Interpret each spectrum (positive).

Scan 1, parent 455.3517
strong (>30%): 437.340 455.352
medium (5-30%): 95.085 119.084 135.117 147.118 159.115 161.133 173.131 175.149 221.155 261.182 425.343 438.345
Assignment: Composition C30H47O3+; not identified further. Confidence 1.00. tR 374 s.
Peaks:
95.085 C7H11+
135.117 C10H15+
159.115 C12H15+
161.133 C12H17+
173.131 C13H17+
437.340 C30H45O2+ (loss of H2O)
455.352 C30H47O3+ (precursor)

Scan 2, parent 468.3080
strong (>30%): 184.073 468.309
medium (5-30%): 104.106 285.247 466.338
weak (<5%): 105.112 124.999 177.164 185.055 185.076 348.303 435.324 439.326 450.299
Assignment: Lipid: LPC 14:0 (C22H46NO7P, [M+H]+). tR 382 s.
Peaks:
104.106 C5H14NO+
124.999 C2H6O4P+
177.164 C13H21+
184.073 C5H15NO4P+
450.299 C22H45NO6P+ (loss of H2O)
468.309 C22H47NO7P+ (precursor)

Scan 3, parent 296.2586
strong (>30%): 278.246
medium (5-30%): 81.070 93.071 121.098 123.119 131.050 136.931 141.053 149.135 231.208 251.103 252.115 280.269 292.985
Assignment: Composition C18H34NO2+; not identified further. Confidence 0.98. tR 362 s.
Peaks:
81.070 C6H9+
278.246 C18H32NO+ (loss of H2O)

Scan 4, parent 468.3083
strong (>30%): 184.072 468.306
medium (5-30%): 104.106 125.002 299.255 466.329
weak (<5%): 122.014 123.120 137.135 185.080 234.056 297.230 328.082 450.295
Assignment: lysophosphatidylcholine; LPC 14:0; C22H46NO7P; [M+H]+. tR 383 s.
Peaks:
184.072 C9H12O4+•
185.080 C9H13O4+
450.295 C22H45NO6P+ (loss of H2O)
468.306 C22H47NO7P+ (precursor)

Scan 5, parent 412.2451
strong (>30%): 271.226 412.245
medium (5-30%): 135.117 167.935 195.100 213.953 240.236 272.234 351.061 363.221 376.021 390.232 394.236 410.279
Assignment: Level 3: LPE 13:0 | C18H38NO7P | [M+H]+. tR 353 s.
Peaks:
135.117 C10H15+
195.100 C11H15O3+
271.226 C16H31O3+
394.236 C18H37NO6P+ (loss of H2O)
412.245 C18H39NO7P+ (precursor)

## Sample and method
Species: Mus musculus
Instrument: Bruker impact HD (Q-TOF)
Time: embryonic day 17.5
Material: feces
Study: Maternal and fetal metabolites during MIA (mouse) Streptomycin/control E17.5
